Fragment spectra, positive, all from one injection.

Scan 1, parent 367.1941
strong (>30%): 93.070 [C7H9+] 105.070 [C8H9+] 367.194 [precursor]
medium (5-30%): 79.054 [C6H7+] 81.070 [C6H9+] 91.054 [C7H7+] 95.049 [C6H7O+] 95.086 [C7H11+] 107.049 [C7H7O+] 107.086 [C8H11+] 117.070 [C9H9+] 119.086 [C9H11+] 121.065 [C8H9O+] 121.101 [C9H13+] 129.070 [C10H9+] 131.086 [C10H11+] 133.065 [C9H9O+] 133.101 137.060 [C8H9O2+] 143.086 [C11H11+] 145.065 [C10H9O+] 145.101 147.081 [C10H11O+] 147.117 [C11H15+] 157.065 [C11H9O+] 157.101 [C12H13+] 159.081 [C11H11O+] 159.117 [C12H15+] 171.117 [C13H15+] 173.096 [C12H13O+] 199.112 [C14H15O+] 349.183 [C20H29O3S+ (loss of H2O)]
weak (<5%): 91.021 [C3H7OS+] 109.065 [C7H9O+] 171.081 [C12H11O+] 231.141 [C12H23O2S+]
ID: Level 4: C20H31O4S+. It comes off at 9.0 min.

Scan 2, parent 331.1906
strong (>30%): 263.092 313.180 [C20H25O3+ (loss of H2O)] 331.190 [precursor]
medium (5-30%): 81.034 [C5H5O+] 81.070 [C6H9+] 93.070 [C7H9+] 95.049 [C6H7O+] 95.086 [C7H11+] 105.070 [C8H9+] 107.086 [C8H11+] 109.065 [C7H9O+] 119.086 [C9H11+] 121.101 [C9H13+] 133.101 135.081 [C9H11O+] 145.101 149.096 [C10H13O+] 151.076 [C9H11O2+] 157.101 [C12H13+] 161.096 [C11H13O+] 169.101 [C13H13+] 171.117 [C13H15+] 173.097 [C12H13O+] 183.117 [C14H15+] 187.112 [C13H15O+] 211.112 [C15H15O+] 215.107 [C14H15O2+] 217.122 [C14H17O2+] 229.122 [C15H17O2+] 247.133 [C15H19O3+ (loss of C5H8O)] 253.160 [C18H21O+ (loss of C2H6O3)] 267.175 [C19H23O+ (loss of CH2O2 + H2O)] 271.170 [C18H23O2+ (loss of C2H4O2)] 278.183 285.185 [C19H25O2+ (loss of CH2O2)] 295.169 [C20H23O2+ (loss of 2 H2O)]
ID: Ion formula C20H27O4+; adduct and structure open. Estimated probability 0.99. It comes off at 8.7 min.

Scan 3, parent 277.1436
strong (>30%): 203.107 [C13H15O2+ (loss of C3H6O2)] 277.144 [precursor]
medium (5-30%): 81.034 [C5H5O+] 93.070 [C7H9+] 107.049 [C7H7O+] 107.086 [C8H11+] 109.065 [C7H9O+] 119.086 [C9H11+] 121.065 [C8H9O+] 121.101 [C9H13+] 123.081 [C8H11O+] 135.081 [C9H11O+] 145.101 149.060 [C9H9O2+] 149.096 [C10H13O+] 157.101 [C12H13+] 159.117 [C12H15+] 161.096 [C11H13O+] 163.112 [C11H15O+] 165.091 [C10H13O2+] 171.117 [C13H15+] 175.112 [C12H15O+] 185.096 [C13H13O+ (loss of C3H8O3)] 189.091 [C12H13O2+ (loss of C4H8O2)] 191.107 [C12H15O2+ (loss of C4H6O2)] 199.112 [C14H15O+ (loss of C2H6O3)] 209.117 [C12H17O3+ (loss of C4H4O)] 217.123 [C14H17O2+ (loss of C2H4O2)] 231.138 [C15H19O2+ (loss of CH2O2)] 241.122 [C16H17O2+ (loss of 2 H2O)] 249.148 [C15H21O3+ (loss of CO)] 259.133 [C16H19O3+ (loss of H2O)] 259.170
weak (<5%): 195.138 [C12H19O2+ (loss of C4H2O2)] 215.107 [C14H15O2+ (loss of C2H6O2)] 245.116
ID: Ion formula C16H21O4+; adduct and structure open. Estimated probability 1.00. It comes off at 9.0 min.

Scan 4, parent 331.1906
strong (>30%): 313.180 [C20H25O3+ (loss of H2O)] 331.190 [precursor]
medium (5-30%): 81.070 [C6H9+] 83.050 [C5H7O+] 91.054 [C7H7+] 93.070 [C7H9+] 95.049 [C6H7O+] 95.086 [C7H11+] 105.070 [C8H9+] 107.086 [C8H11+] 109.065 [C7H9O+] 109.101 [C8H13+] 119.086 [C9H11+] 121.101 [C9H13+] 131.086 [C10H11+] 133.101 135.081 [C9H11O+] 143.085 [C11H11+] 145.101 147.117 [C11H15+] 149.096 [C10H13O+] 157.102 [C12H13+] 161.096 [C11H13O+] 171.117 [C13H15+] 173.096 [C12H13O+] 183.117 [C14H15+] 187.112 [C13H15O+] 215.107 [C14H15O2+] 225.164 [C17H21+] 229.123 [C15H17O2+] 253.159 [C18H21O+ (loss of C2H6O3)] 267.174 [C19H23O+ (loss of CH2O2 + H2O)] 271.133 [C17H19O3+ (loss of C3H8O)] 271.169 [C18H23O2+ (loss of C2H4O2)] 285.185 [C19H25O2+ (loss of CH2O2)] 295.169 [C20H23O2+ (loss of 2 H2O)]
ID: Ion formula C20H27O4+; adduct and structure open. Estimated probability 1.00. It comes off at 9.0 min.

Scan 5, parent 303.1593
strong (>30%): 245.117 [C15H17O3+ (loss of C3H6O)] 303.160 [precursor]
medium (5-30%): 83.086 [C6H11+] 105.070 [C8H9+] 107.086 [C8H11+] 119.086 [C9H11+] 135.081 [C9H11O+] 143.086 [C11H11+] 145.101 151.076 [C9H11O2+] 157.101 [C12H13+] 161.060 [C10H9O2+] 161.096 [C11H13O+] 171.117 [C13H15+] 173.096 [C12H13O+] 175.112 [C12H15O+] 177.055 [C10H9O3+] 187.076 [C12H11O2+] 197.133 [C15H17+] 201.091 [C13H13O2+] 202.099 [C13H14O2+•] 203.107 [C13H15O2+] 219.102 [C13H15O3+ (loss of C5H8O)] 225.128 [C16H17O+ (loss of C2H6O3)] 227.107 [C15H15O2+ (loss of C3H8O2)] 243.138 [C16H19O2+ (loss of C2H4O2)] 257.154 [C17H21O2+ (loss of CH2O2)] 261.149 [C16H21O3+ (loss of C2H2O)] 285.149 [C18H21O3+ (loss of H2O)]
weak (<5%): 93.070 [C7H9+] 109.065 [C7H9O+] 189.128 [C13H17O+] 199.112 [C14H15O+] 201.127 [C14H17O+] 219.137 [C14H19O2+ (loss of C4H4O2)] 285.185
ID: Ion formula C18H23O4+; adduct and structure open. Estimated probability 1.00. It comes off at 8.7 min.

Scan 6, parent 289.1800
strong (>30%): 151.076 [C9H11O2+] 271.169 [C18H23O2+ (loss of H2O)] 289.180 [precursor]
medium (5-30%): 81.070 [C6H9+] 93.070 [C7H9+] 95.086 [C7H11+] 105.070 [C8H9+] 107.086 [C8H11+] 109.065 [C7H9O+] 109.101 [C8H13+] 119.086 [C9H11+] 121.101 [C9H13+] 131.086 [C10H11+] 133.101 135.081 [C9H11O+] 137.096 [C9H13O+] 145.102 149.096 [C10H13O+] 153.091 [C9H13O2+] 157.101 [C12H13+] 159.117 [C12H15+] 161.096 [C11H13O+] 169.101 [C13H13+] 171.117 [C13H15+] 173.096 [C12H13O+] 173.133 [C13H17+] 187.112 [C13H15O+] 197.133 [C15H17+ (loss of C3H8O3)] 211.148 [C16H19+ (loss of C2H6O3)] 215.107 [C14H15O2+ (loss of C4H10O)] 229.123 [C15H17O2+ (loss of C3H8O)] 229.160 [C16H21O+ (loss of C2H4O2)] 231.139 [C15H19O2+ (loss of C3H6O)] 243.138 [C16H19O2+ (loss of C2H6O)] 243.175 [C17H23O+ (loss of CH2O2)] 271.134
ID: Ion formula C18H25O3+; adduct and structure open. Estimated probability 1.00. It comes off at 8.6 min.

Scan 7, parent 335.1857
strong (>30%): 97.029 [C5H5O2+] 233.117 [C14H17O3+] 335.185 [precursor]
medium (5-30%): 107.086 [C8H11+] 121.065 [C8H9O+] 123.081 [C8H11O+] 129.055 [C6H9O3+] 149.060 [C9H9O2+] 191.107 [C12H15O2+] 205.122 [C13H17O2+] 215.143 [C15H19O+] 219.102 [C13H15O3+] 267.174 299.200 303.159 [C18H23O4+ (loss of CH4O)] 317.174 317.211 318.178
weak (<5%): 81.070 [C6H9+] 93.070 [C7H9+] 119.086 [C9H11+] 121.101 [C9H13+] 133.101 145.101 159.117 [C12H15+] 177.091 [C11H13O2+] 257.153 [C17H21O2+ (loss of C2H6O3)] 275.164 [C17H23O3+ (loss of C2H4O2)]
ID: Ion formula C19H27O5+; adduct and structure open. Estimated probability 1.00. It comes off at 8.6 min.

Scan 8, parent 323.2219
strong (>30%): 91.054 [C7H7+] 93.070 [C7H9+] 105.070 [C8H9+] 119.086 [C9H11+] 121.101 [C9H13+] 131.086 [C10H11+] 133.101 135.117 [C10H15+] 145.101 147.117 [C11H15+] 171.117 [C13H15+] 213.164 [C16H21+] 231.175 [C16H23O+ (loss of C3H8O3)] 323.222 [precursor]
medium (5-30%): 79.054 [C6H7+] 81.070 [C6H9+] 85.065 [C5H9O+] 95.086 [C7H11+] 99.081 [C6H11O+] 107.086 [C8H11+] 109.101 [C8H13+] 117.070 [C9H9+] 129.070 [C10H9+] 135.081 [C9H11O+] 143.086 [C11H11+] 149.096 [C10H13O+] 157.101 [C12H13+] 159.117 [C12H15+] 180.074 185.133 187.148 [C14H19+] 189.164 [C14H21+] 203.143 [C14H19O+] 203.180 [C15H23+] 249.185 [C16H25O2+ (loss of C3H6O2)] 305.211 [C19H29O3+ (loss of H2O)]
ID: Ion formula C19H31O4+; adduct and structure open. Estimated probability 1.00. It comes off at 9.0 min.

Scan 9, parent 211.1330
strong (>30%): 151.112 [C10H15O+ (loss of C2H4O2)]
medium (5-30%): 133.101 165.128 [C11H17O+ (loss of CH2O2)] 193.122 [C12H17O2+ (loss of H2O)] 211.133 [precursor]
ID: C12H19O3+; most likely C12H18O3 as [M+H]+. No structure assigned. Estimated probability 0.92. It comes off at 8.7 min.
Possible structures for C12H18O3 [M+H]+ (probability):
  21% Jasmonic acid, CCC=CCC1C(=O)CCC1CC(=O)O
  9% CCCc1oc(CCC(=O)O)c(C)c1C (in silico)
  70% other

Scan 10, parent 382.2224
strong (>30%): 81.070 [C6H9+] 93.070 [C7H9+] 95.086 [C7H11+] 107.086 [C8H11+] 109.102 [C8H13+] 119.086 [C9H11+] 121.101 [C9H13+] 123.117 [C9H15+] 133.101 145.101 149.096 [C10H13O+] 155.107 [C9H15O2+] 163.112 [C11H15O+] 171.117 [C13H15+] 183.138 [C11H19O2+] 259.171 287.164 [C18H23O3+ (loss of C2H9NO3)] 301.180 [C19H25O3+ (loss of CH7NO3)] 305.175 [C18H25O4+ (loss of C2H7NO2)] 315.159 [C19H23O4+ (loss of CH9NO2)] 319.190 [C19H27O4+ (loss of CH5NO2)] 329.175 [C20H25O4+ (loss of 2 H2O + NH3)] 333.170 [C19H25O5+ (loss of CH7NO)] 347.185 [C20H27O5+ (loss of H2O + NH3)] 365.157 365.196 [C20H29O6+ (loss of NH3)]
medium (5-30%): 125.096 [C8H13O+] 157.101 [C12H13+] 159.117 [C12H15+] 187.112 [C13H15O+] 203.107 [C13H15O2+] 245.153 [C16H21O2+] 269.154 [C18H21O2+] 273.185 [C18H25O2+] 283.170 [C19H23O2+ (loss of CH9NO4)] 347.223
ID: C20H32NO6+; most likely C20H28O6 as [M+NH4]+. No structure assigned. Estimated probability 0.93. It comes off at 8.9 min.

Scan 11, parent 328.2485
strong (>30%): 158.118 [C8H16NO2+] 176.128 [C8H18NO3+] 328.248 [precursor]
medium (5-30%): 140.107 [C8H14NO+] 310.238 [C18H32NO3+ (loss of H2O)]
weak (<5%): 81.070 95.086 99.081 123.080 [C8H11O+] 141.091
ID: C18H33NO4, [M+H]+: CC(C)CC1NC(=O)CCCCCCCC(C)OC(=O)CC1O or an isomer (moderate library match). It comes off at 8.8 min.

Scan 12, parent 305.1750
strong (>30%): 287.165 [C18H23O3+ (loss of H2O)] 305.175 [precursor]
medium (5-30%): 81.070 [C6H9+] 93.070 [C7H9+] 95.086 [C7H11+] 105.070 [C8H9+] 107.086 [C8H11+] 109.065 [C7H9O+] 109.101 [C8H13+] 119.086 [C9H11+] 121.101 [C9H13+] 131.086 [C10H11+] 133.101 135.081 [C9H11O+] 135.117 [C10H15+] 145.101 149.096 [C10H13O+] 151.076 [C9H11O2+] 157.101 [C12H13+] 159.117 [C12H15+] 161.096 [C11H13O+] 173.133 [C13H17+] 175.112 [C12H15O+] 185.133 [C14H17+] 189.091 [C12H13O2+] 189.128 [C13H17O+] 199.148 [C15H19+] 203.107 [C13H15O2+] 205.122 [C13H17O2+] 227.143 [C16H19O+ (loss of C2H6O3)] 231.102 [C14H15O3+ (loss of C4H10O)] 241.159 [C17H21O+ (loss of CH2O2 + H2O)] 245.154 [C16H21O2+ (loss of C2H4O2)] 259.170 [C17H23O2+ (loss of CH2O2)] 269.154 [C18H21O2+ (loss of 2 H2O)] 287.201
ID: Ion formula C18H25O4+; adduct and structure open. Estimated probability 1.00. It comes off at 8.8 min.

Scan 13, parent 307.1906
strong (>30%): 93.070 [C7H9+] 95.086 [C7H11+] 107.086 [C8H11+] 109.101 [C8H13+] 119.086 [C9H11+] 133.101 145.101 149.060 [C9H9O2+] 149.097 [C10H13O+] 159.117 [C12H15+] 187.112 [C13H15O+] 229.123 [C15H17O2+ (loss of C3H10O2)] 229.158 [C16H21O+ (loss of C2H6O3)] 231.138 [C15H19O2+ (loss of C3H8O2)] 243.175 [C17H23O+ (loss of CH2O2 + H2O)] 247.133 [C15H19O3+ (loss of C3H8O)] 247.169 [C16H23O2+ (loss of C2H4O2)] 261.185 [C17H25O2+ (loss of CH2O2)] 271.169 [C18H23O2+ (loss of 2 H2O)] 289.180 [C18H25O3+ (loss of H2O)] 307.190 [precursor]
medium (5-30%): 81.070 [C6H9+] 109.065 [C7H9O+] 121.101 [C9H13+] 123.081 [C8H11O+] 135.081 [C9H11O+] 147.081 [C10H11O+] 147.117 [C11H15+] 173.096 [C12H13O+] 175.112 [C12H15O+] 185.133 [C14H17+] 201.127 [C14H17O+] 203.143 [C14H19O+] 205.123 [C13H17O2+] 275.128 289.144
ID: Ion formula C18H27O4+; adduct and structure open. Estimated probability 1.00. It comes off at 8.9 min.

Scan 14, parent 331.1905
strong (>30%): 109.101 [C8H13+] 111.117 [C8H15+] 159.081 [C11H11O+] 313.180 [C20H25O3+ (loss of H2O)] 331.191 [precursor]
medium (5-30%): 81.070 [C6H9+] 93.070 [C7H9+] 95.086 [C7H11+] 105.070 [C8H9+] 107.086 [C8H11+] 119.086 [C9H11+] 123.044 [C7H7O2+] 131.086 [C10H11+] 133.102 143.086 [C11H11+] 145.101 151.076 [C9H11O2+] 157.101 [C12H13+] 159.117 [C12H15+] 161.096 [C11H13O+] 169.102 [C13H13+] 171.117 [C13H15+] 173.096 [C12H13O+] 183.117 [C14H15+] 185.096 [C13H13O+] 187.112 [C13H15O+] 203.070 [C12H11O3+] 211.112 [C15H15O+] 225.128 [C16H17O+] 225.164 [C17H21+] 229.122 [C15H17O2+] 267.175 [C19H23O+ (loss of CH2O2 + H2O)] 269.190 [C19H25O+ (loss of CH2O3)] 271.170 [C18H23O2+ (loss of C2H4O2)] 285.185 [C19H25O2+ (loss of CH2O2)] 295.169 [C20H23O2+ (loss of 2 H2O)]
ID: Ion formula C20H27O4+; adduct and structure open. Estimated probability 1.00. It comes off at 8.8 min.

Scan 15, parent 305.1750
strong (>30%): 305.175 [precursor]
medium (5-30%): 79.054 [C6H7+] 81.070 [C6H9+] 83.086 [C6H11+] 91.054 [C7H7+] 93.070 [C7H9+] 95.086 [C7H11+] 105.070 [C8H9+] 107.086 [C8H11+] 109.065 [C7H9O+] 109.101 [C8H13+] 119.086 [C9H11+] 121.101 [C9H13+] 131.086 [C10H11+] 133.101 145.101 147.117 [C11H15+] 149.096 [C10H13O+] 151.076 [C9H11O2+] 157.101 [C12H13+] 159.117 [C12H15+] 161.096 [C11H13O+] 171.117 [C13H15+] 179.071 [C10H11O3+] 185.133 [C14H17+] 187.133 [C10H19O3+] 201.128 [C14H17O+] 203.107 [C13H15O2+] 203.143 [C14H19O+] 205.122 [C13H17O2+] 213.164 [C16H21+ (loss of C2H4O4)] 221.154 [C14H21O2+ (loss of C4H4O2)] 245.154 [C16H21O2+ (loss of C2H4O2)] 259.170 [C17H23O2+ (loss of CH2O2)] 263.164 [C16H23O3+ (loss of C2H2O)] 287.165 [C18H23O3+ (loss of H2O)]
ID: Ion formula C18H25O4+; adduct and structure open. Estimated probability 0.99. It comes off at 9.0 min.
Possible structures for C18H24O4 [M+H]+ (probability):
  25% C=C1CCC(C2CC(=O)OC2=O)C(=O)CCC2C1CC2(C)C
  75% other

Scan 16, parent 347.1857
strong (>30%): 81.070 [C6H9+] 93.070 [C7H9+] 95.086 [C7H11+] 99.080 [C6H11O+] 107.086 [C8H11+] 113.096 [C7H13O+] 119.085 [C9H11+] 121.101 [C9H13+] 157.122 [C9H17O2+] 159.117 [C12H15+] 269.154 [C18H21O2+ (loss of C2H6O3)] 301.179 311.164 [C20H23O3+ (loss of 2 H2O)] 329.175 [C20H25O4+ (loss of H2O)] 347.186 [precursor]
medium (5-30%): 95.049 [C6H7O+] 97.065 [C6H9O+] 105.070 [C8H9+] 109.065 [C7H9O+] 109.101 [C8H13+] 133.101 135.081 [C9H11O+] 139.112 [C9H15O+] 143.085 [C11H11+] 145.101 149.096 [C10H13O+] 151.076 [C9H11O2+] 157.102 [C12H13+] 171.117 [C13H15+] 185.132 [C14H17+] 187.112 [C13H15O+] 203.106 [C13H15O2+] 283.169 [C19H23O2+ (loss of CH2O2 + H2O)] 287.164 [C18H23O3+ (loss of C2H4O2)] 315.160 [C19H23O4+ (loss of CH4O)] 329.212
ID: Ion formula C20H27O5+; adduct and structure open. Estimated probability 1.00. It comes off at 8.9 min.

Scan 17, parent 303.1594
strong (>30%): 201.091 [C13H13O2+] 219.102 [C13H15O3+ (loss of C5H8O)] 241.159 [C17H21O+ (loss of CH2O3)] 285.149 [C18H21O3+ (loss of H2O)] 303.159 [precursor]
medium (5-30%): 95.086 [C7H11+] 105.070 [C8H9+] 107.086 [C8H11+] 109.065 [C7H9O+] 119.086 [C9H11+] 125.096 [C8H13O+] 143.086 [C11H11+] 145.101 157.101 [C12H13+] 159.080 [C11H11O+] 159.117 [C12H15+] 163.075 [C10H11O2+] 171.117 [C13H15+] 173.096 [C12H13O+] 175.112 [C12H15O+] 183.117 [C14H15+] 187.112 [C13H15O+] 197.133 [C15H17+] 199.112 [C14H15O+] 201.128 [C14H17O+] 203.107 [C13H15O2+] 215.143 [C15H19O+ (loss of C3H4O3)] 225.128 [C16H17O+ (loss of C2H6O3)] 227.107 [C15H15O2+ (loss of C3H8O2)] 232.142 239.143 [C17H19O+ (loss of CH2O2 + H2O)] 243.138 [C16H19O2+ (loss of C2H4O2)] 254.147 257.154 [C17H21O2+ (loss of CH2O2)] 267.138 [C18H19O2+ (loss of 2 H2O)] 285.184
ID: Ion formula C18H23O4+; adduct and structure open. Estimated probability 1.00. It comes off at 8.6 min.

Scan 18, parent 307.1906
strong (>30%): 99.044 [C5H7O2+] 107.086 [C8H11+] 163.076 [C10H11O2+] 289.180 [C18H25O3+ (loss of H2O)] 307.191 [precursor]
medium (5-30%): 81.070 [C6H9+] 93.070 [C7H9+] 95.086 [C7H11+] 109.065 [C7H9O+] 109.101 [C8H13+] 111.081 [C7H11O+] 119.086 [C9H11+] 121.101 [C9H13+] 125.096 [C8H13O+] 133.101 135.080 [C9H11O+] 145.101 149.096 [C10H13O+] 159.117 [C12H15+] 161.096 [C11H13O+] 165.091 [C10H13O2+] 173.096 [C12H13O+] 175.112 [C12H15O+] 185.133 [C14H17+] 187.112 [C13H15O+] 191.107 [C12H15O2+] 201.128 [C14H17O+] 203.143 [C14H19O+] 205.122 [C13H17O2+] 233.118 [C14H17O3+ (loss of C4H10O)] 243.174 [C17H23O+ (loss of CH2O2 + H2O)] 245.190 [C17H25O+ (loss of CH2O3)] 247.133 [C15H19O3+ (loss of C3H8O)] 247.170 [C16H23O2+ (loss of C2H4O2)] 261.185 [C17H25O2+ (loss of CH2O2)] 271.169 [C18H23O2+ (loss of 2 H2O)]
ID: Ion formula C18H27O4+; adduct and structure open. Estimated probability 1.00. It comes off at 8.7 min.

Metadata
Source given for the study: Ocean Environmental Samples
Mass spectrometer: Q Exactive
Method: Q Exactive
Study: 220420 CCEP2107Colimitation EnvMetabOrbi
Keywords: Ocean
